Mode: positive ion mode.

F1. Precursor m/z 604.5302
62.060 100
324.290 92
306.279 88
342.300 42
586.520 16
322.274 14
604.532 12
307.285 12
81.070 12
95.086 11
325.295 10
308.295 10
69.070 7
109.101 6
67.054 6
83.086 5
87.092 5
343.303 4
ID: Ion C38H70NO4+, likely [M+H]+ of C38H69NO4; structure open. tR 617 s.
Annotated peaks: m/z 62.060 C2H8NO+ | m/z 67.054 C5H7+ | m/z 69.070 C5H9+ | m/z 81.070 C6H9+ | m/z 83.086 C6H11+ | m/z 95.086 C7H11+ | m/z 109.101 C8H13+ | m/z 306.279 C20H36NO+ | m/z 308.295 C20H38NO+ | m/z 322.274 C20H36NO2+ | m/z 324.290 C20H38NO2+ | m/z 342.300 C20H40NO3+ | m/z 586.520 C38H68NO3+ (loss of H2O) | m/z 604.532 precursor

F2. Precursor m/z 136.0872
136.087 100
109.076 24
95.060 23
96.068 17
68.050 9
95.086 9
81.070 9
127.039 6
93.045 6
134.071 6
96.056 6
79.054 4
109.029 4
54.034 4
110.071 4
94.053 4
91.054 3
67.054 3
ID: Ion formula C7H10N3+; adduct and structure open. tR 618 s.
Annotated peaks: m/z 54.034 C3H4N+ (loss of C4H6N2) | m/z 67.054 C5H7+ (loss of C2H3N3) | m/z 68.050 C4H6N+ (loss of C3H4N2) | m/z 79.054 C6H7+ (loss of CH3N3) | m/z 81.070 C6H9+ (loss of CHN3) | m/z 93.045 C5H5N2+ (loss of C2H5N) | m/z 94.053 C5H6N2+• | m/z 95.060 C5H7N2+ (loss of C2H3N) | m/z 96.056 C4H6N3+ (loss of C3H4) | m/z 109.076 C6H9N2+ (loss of HCN) | m/z 110.071 C5H8N3+ (loss of C2H2) | m/z 136.087 precursor

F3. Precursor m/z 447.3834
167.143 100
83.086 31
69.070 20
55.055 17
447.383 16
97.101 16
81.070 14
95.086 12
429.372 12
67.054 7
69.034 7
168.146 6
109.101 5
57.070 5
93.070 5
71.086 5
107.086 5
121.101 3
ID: Ion formula C29H51O3+; adduct and structure open. tR 617 s.
Annotated peaks: m/z 55.055 C4H7+ | m/z 57.070 C4H9+ | m/z 67.054 C5H7+ | m/z 69.034 C4H5O+ | m/z 69.070 C5H9+ | m/z 71.086 C5H11+ | m/z 81.070 C6H9+ | m/z 83.086 C6H11+ | m/z 93.070 C7H9+ | m/z 95.086 C7H11+ | m/z 97.101 C7H13+ | m/z 107.086 C8H11+ | m/z 109.101 C8H13+ | m/z 167.143 C11H19O+ | m/z 429.372 C29H49O2+ (loss of H2O) | m/z 447.383 precursor

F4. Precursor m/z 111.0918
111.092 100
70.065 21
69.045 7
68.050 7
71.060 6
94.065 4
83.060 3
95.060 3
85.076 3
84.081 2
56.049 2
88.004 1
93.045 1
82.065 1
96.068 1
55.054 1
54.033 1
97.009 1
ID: Ion formula C6H11N2+; adduct and structure open. tR 617 s.
Annotated peaks: m/z 54.033 C3H4N+ (loss of C3H7N) | m/z 55.054 C4H7+ (loss of C2H4N2) | m/z 56.049 C3H6N+ (loss of C3H5N) | m/z 68.050 C4H6N+ (loss of C2H5N) | m/z 69.045 C3H5N2+ (loss of C3H6) | m/z 70.065 C4H8N+ (loss of C2H3N) | m/z 71.060 C3H7N2+ (loss of C3H4) | m/z 82.065 C5H8N+ (loss of CH3N) | m/z 83.060 C4H7N2+ (loss of C2H4) | m/z 84.081 C5H10N+ (loss of HCN) | m/z 85.076 C4H9N2+ (loss of C2H2) | m/z 94.065 C6H8N+ (loss of NH3) | m/z 95.060 C5H7N2+ (loss of CH4) | m/z 111.092 precursor

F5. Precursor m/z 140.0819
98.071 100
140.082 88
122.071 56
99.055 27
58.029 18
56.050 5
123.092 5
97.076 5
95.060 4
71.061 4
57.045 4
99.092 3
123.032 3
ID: Ion formula C6H10N3O+; adduct and structure open. tR 619 s.
Annotated peaks: m/z 56.050 C3H6N+ (loss of C3H4N2O) | m/z 58.029 C2H4NO+ (loss of C4H6N2) | m/z 97.076 C5H9N2+ (loss of HNCO) | m/z 98.071 C4H8N3+ (loss of C2H2O) | m/z 99.055 C4H7N2O+ (loss of C2H3N) | m/z 122.071 C6H8N3+ (loss of H2O) | m/z 140.082 precursor

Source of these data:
Source given for the study: Alternaria
Instrument: Q Exactive
Study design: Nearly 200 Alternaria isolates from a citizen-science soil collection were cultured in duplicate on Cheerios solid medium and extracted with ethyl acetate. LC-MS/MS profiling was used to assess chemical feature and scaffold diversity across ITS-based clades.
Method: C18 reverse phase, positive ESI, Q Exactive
Material: fungal culture extract
Time: 3 weeks
Extract: ethyl acetate
Dataset: Chemical and Genetic Fungal Diversity
MassIVE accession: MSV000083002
